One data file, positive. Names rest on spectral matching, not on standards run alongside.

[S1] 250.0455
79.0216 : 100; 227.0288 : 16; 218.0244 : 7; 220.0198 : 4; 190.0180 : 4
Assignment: Unknown.

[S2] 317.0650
317.0649 : 100 (C16H13O7+ precursor); 302.0416 : 23 (C15H10O7+•); 153.0179 : 5 (C7H5O4+); 285.0388 : 5 (C15H9O6+ loss of CH4O); 274.0463 : 4 (C14H10O6+•); 257.0438 : 3 (C14H9O5+ loss of C2H4O2); 229.0478 : 3; 92.0285 : 2; 246.0511 : 1; 273.0385 : 1 (C14H9O6+ loss of C2H4O)
Assignment: Isorhamnetin, C16H12O7, [M+H]+, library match (level 2). SMILES c1cc(O)c(OC)cc1-c1oc2cc(O)cc(O)c2c(=O)c1O Alternative with the same formula: Tamarixetin (COc1ccc(-c2oc3cc(O)cc(O)c3c(=O)c2O)cc1O). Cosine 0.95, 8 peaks.

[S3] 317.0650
317.0648 : 100 (C16H13O7+ precursor); 302.0416 : 20 (C15H10O7+•); 285.0381 : 6; 153.0178 : 5 (C7H5O4+); 274.0471 : 3 (C14H10O6+•); 257.0435 : 3; 229.0488 : 2 (C13H9O4+ loss of C3H4O3); 246.0516 : 2; 92.0278 : 2; 139.0384 : 1 (C7H7O3+)
Assignment: Neutral formula C16H12O7 ([M+H]+); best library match Isorhamnetin, SMILES COc1cc(-c2oc3cc(O)cc(O)c3c(=O)c2O)ccc1O. The spectrum does not separate it from Tamarixetin (COc1ccc(-c2oc3cc(O)cc(O)c3c(=O)c2O)cc1O). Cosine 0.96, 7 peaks.

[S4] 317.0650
317.0648 : 100 (C16H13O7+ precursor); 302.0414 : 62 (C15H10O7+•); 301.0334 : 4 (C15H9O7+ loss of CH4)
Assignment: Composition C16H13O7+; not identified further. (p = 1.00).

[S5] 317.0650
317.0649 : 100 (C16H13O7+ precursor); 302.0414 : 64 (C15H10O7+•); 301.0329 : 4
Assignment: Composition C16H13O7+; not identified further. (p = 1.00).

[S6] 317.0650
317.0649 : 100 (C16H13O7+ precursor); 302.0415 : 19 (C15H10O7+•); 285.0387 : 5 (C15H9O6+ loss of CH4O); 153.0180 : 5 (C7H5O4+); 274.0467 : 5 (C14H10O6+•); 257.0436 : 3 (C14H9O5+ loss of C2H4O2); 229.0494 : 2 (C13H9O4+ loss of C3H4O3); 273.0385 : 1 (C14H9O6+ loss of C2H4O); 139.0387 : 1 (C7H7O3+); 92.0259 : 1; 228.0410 : 1
Assignment: Composition C16H13O7+; not identified further. (p = 1.00).

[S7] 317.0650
317.0649 : 100 (C16H13O7+ precursor); 302.0415 : 70 (C15H10O7+•); 301.0339 : 5 (C15H9O7+ loss of CH4)
Assignment: Composition C16H13O7+; not identified further. (p = 0.99).

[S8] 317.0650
317.0651 : 100 (C16H13O7+ precursor); 302.0416 : 44 (C15H10O7+•); 274.0467 : 4; 285.0384 : 2; 301.0336 : 2 (C15H9O7+ loss of CH4)
Assignment: Composition C16H13O7+; not identified further. Likely class: Flavonoids. (p = 1.00).

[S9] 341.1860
341.1865 : 100 (C20H25N2O3+ precursor); 195.1015 : 15 (C11H15O3+); 323.1752 : 11 (C20H23N2O2+ loss of H2O); 268.0843 : 9
Assignment: Composition C20H25N2O3+; not identified further. (p = 0.97).
Candidates for C20H24N2O3 [M+H]+, with the chance of each: 3-hydroxyquinidine, C=CC1(O)CN2CCC1CC2C(O)c1ccnc2ccc(OC)cc12: 37%; something else: 63%

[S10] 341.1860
144.0807 : 100 (C10H10N+); 323.1758 : 60 (C20H23N2O2+ loss of H2O); 152.1070 : 25 (C9H14NO+); 136.0760 : 24 (C8H10NO+); 224.1068 : 21 (C15H14NO+); 341.1860 : 17 (C20H25N2O3+ precursor); 180.1013 : 13 (C10H14NO2+); 135.0806 : 13 (C9H11O+); 92.0301 : 11; 138.0913 : 9 (C8H12NO+); 121.0648 : 8 (C8H9O+)
Assignment: C20H25N2O3+; most likely C20H24N2O3 as [M+H]+. No structure assigned. (p = 0.94).
Candidates for C20H24N2O3 [M+H]+, with the chance of each: CCC1(CCC(=O)O)CCC(=O)N2CCc3c([nH]c4ccccc34)C21: 14%; something else: 86%

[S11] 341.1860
144.0809 : 100 (C10H10N+); 323.1757 : 51 (C20H23N2O2+ loss of H2O); 152.1075 : 26 (C9H14NO+); 136.0762 : 25 (C8H10NO+); 224.1073 : 22 (C15H14NO+); 92.0283 : 18; 341.1862 : 16 (C20H25N2O3+ precursor); 138.0915 : 14 (C8H12NO+); 180.1017 : 12 (C10H14NO2+); 94.0653 : 11 (C6H8N+); 135.0808 : 11 (C9H11O+)
Assignment: C20H25N2O3+; most likely C20H24N2O3 as [M+H]+. No structure assigned. Likely class: Indoles and derivatives. (p = 0.94).
Candidates for C20H24N2O3 [M+H]+, with the chance of each: CCC1(CCC(=O)O)CCC(=O)N2CCc3c([nH]c4ccccc34)C21: 14%; something else: 86%

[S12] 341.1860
144.0810 : 100 (C10H10N+); 323.1755 : 55 (C20H23N2O2+ loss of H2O); 92.0282 : 30; 152.1072 : 22 (C9H14NO+); 136.0760 : 20 (C8H10NO+); 224.1080 : 19 (C15H14NO+); 341.1869 : 15 (C20H25N2O3+ precursor); 138.0914 : 14 (C8H12NO+); 180.1017 : 12 (C10H14NO2+); 135.0809 : 9 (C9H11O+); 121.0649 : 9 (C8H9O+); 109.0651 : 7 (C7H9O+); 108.0809 : 7 (C7H10N+); 110.0966 : 7 (C7H12N+)
Assignment: C20H25N2O3+; most likely C20H24N2O3 as [M+H]+. No structure assigned. (p = 0.94).
Candidates for C20H24N2O3 [M+H]+, with the chance of each: CCC1(CCC(=O)O)CCC(=O)N2CCc3c([nH]c4ccccc34)C21: 14%; something else: 86%

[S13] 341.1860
144.0808 : 100 (C10H10N+); 323.1749 : 61 (C20H23N2O2+ loss of H2O); 152.1068 : 23 (C9H14NO+); 341.1853 : 21 (C20H25N2O3+ precursor); 136.0760 : 21 (C8H10NO+); 224.1069 : 18 (C15H14NO+); 180.1017 : 13 (C10H14NO2+); 135.0803 : 11 (C9H11O+); 138.0916 : 11 (C8H12NO+); 121.0647 : 9 (C8H9O+); 94.0655 : 8 (C6H8N+)
Assignment: C20H25N2O3+; most likely C20H24N2O3 as [M+H]+. No structure assigned. (p = 0.94).
Candidates for C20H24N2O3 [M+H]+, with the chance of each: CCC1(CCC(=O)O)CCC(=O)N2CCc3c([nH]c4ccccc34)C21: 14%; something else: 86%

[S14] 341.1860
144.0806 : 100 (C10H10N+); 323.1749 : 53 (C20H23N2O2+ loss of H2O); 92.0268 : 37; 152.1065 : 29 (C9H14NO+); 341.1855 : 23 (C20H25N2O3+ precursor); 136.0755 : 23 (C8H10NO+); 224.1075 : 19 (C15H14NO+); 180.1018 : 13 (C10H14NO2+)
Assignment: C20H25N2O3+; most likely C20H24N2O3 as [M+H]+. No structure assigned. (p = 0.94).
Candidates for C20H24N2O3 [M+H]+, with the chance of each: CCC1(CCC(=O)O)CCC(=O)N2CCc3c([nH]c4ccccc34)C21: 14%; something else: 86%

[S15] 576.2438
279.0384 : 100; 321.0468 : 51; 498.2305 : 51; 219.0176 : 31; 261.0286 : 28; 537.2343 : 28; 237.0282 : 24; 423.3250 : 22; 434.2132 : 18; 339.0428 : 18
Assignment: Not annotated.

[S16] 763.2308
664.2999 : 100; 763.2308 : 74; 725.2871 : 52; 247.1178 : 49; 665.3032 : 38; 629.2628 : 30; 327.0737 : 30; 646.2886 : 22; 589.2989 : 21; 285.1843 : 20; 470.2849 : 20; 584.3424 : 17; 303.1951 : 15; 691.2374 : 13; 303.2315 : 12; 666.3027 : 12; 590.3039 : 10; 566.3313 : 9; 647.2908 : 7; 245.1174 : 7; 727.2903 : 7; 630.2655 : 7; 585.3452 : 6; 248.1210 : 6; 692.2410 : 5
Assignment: No annotation.

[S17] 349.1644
349.1642 : 100 (C19H25O6+ precursor); 303.1588 : 42 (C18H23O4+ loss of CH2O2); 275.1638 : 40 (C17H23O3+ loss of C2H2O3); 257.1533 : 24 (C17H21O2+ loss of C2H4O4); 165.0910 : 24 (C10H13O2+); 247.1684 : 13 (C16H23O2+); 109.0648 : 12 (C7H9O+); 151.0750 : 9 (C9H11O2+); 285.1475 : 8; 187.0751 : 8 (C12H11O2+); 229.1588 : 8 (C16H21O+); 92.0258 : 7 (C6H4O+•); 137.0959 : 6 (C9H13O+); 331.1538 : 5 (C19H23O5+ loss of H2O); 125.0592 : 4 (C7H9O2+); 139.0752 : 4 (C8H11O2+)
Assignment: Composition C19H25O6+; not identified further. (p = 1.00).

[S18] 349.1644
349.1646 : 100 (C19H25O6+ precursor); 275.1646 : 48 (C17H23O3+ loss of C2H2O3); 303.1591 : 46 (C18H23O4+ loss of CH2O2); 165.0905 : 34 (C10H13O2+); 257.1537 : 23 (C17H21O2+ loss of C2H4O4); 317.1377 : 16 (C18H21O5+ loss of CH4O); 187.0755 : 15 (C12H11O2+); 247.1700 : 13 (C16H23O2+); 109.0648 : 13 (C7H9O+); 151.0753 : 11 (C9H11O2+); 248.9008 : 11
Assignment: Composition C19H25O6+; not identified further. (p = 1.00).

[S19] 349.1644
349.1641 : 100 (C19H25O6+ precursor); 303.1588 : 35 (C18H23O4+ loss of CH2O2); 275.1640 : 26 (C17H23O3+ loss of C2H2O3); 109.0649 : 24 (C7H9O+); 165.0913 : 23 (C10H13O2+)
Assignment: Composition C19H25O6+; not identified further. (p = 0.99).

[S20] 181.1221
181.1218 : 100 (C11H17O2+ precursor); 135.1164 : 20 (C10H15+ loss of CH2O2); 163.1113 : 15 (C11H15O+ loss of H2O); 107.0853 : 10 (C8H11+ loss of C3H6O2); 121.1008 : 6 (C9H13+ loss of C2H4O2); 95.0856 : 6 (C7H11+ loss of C4H6O2); 145.1008 : 4 (C11H13+ loss of 2 H2O); 93.0699 : 4 (C7H9+ loss of C4H8O2); 139.0749 : 4 (C8H11O2+ loss of C3H6); 81.0701 : 2 (C6H9+); 123.0801 : 2 (C8H11O+ loss of C3H6O); 117.0025 : 1; 125.0595 : 1 (C7H9O2+ loss of C4H8); 119.0852 : 1 (C9H11+ loss of C2H6O2); 153.1272 : 1 (C10H17O+ loss of CO); 79.0545 : 1 (C6H7+); 116.9715 : 1; 116.0049 : 1; 109.1011 : 1 (C8H13+ loss of C3H4O2); 121.0644 : 1 (C8H9O+ loss of C3H8O); 137.1321 : 1 (C10H17+ loss of CO2); 59.0498 : 1 (C3H7O+)
Assignment: Dihydroactinidiolide, C11H16O2, [M+H]+, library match (level 2). SMILES CC1(C)CCCC2(C)OC(=O)C=C12 Isomers are not excluded. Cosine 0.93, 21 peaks.
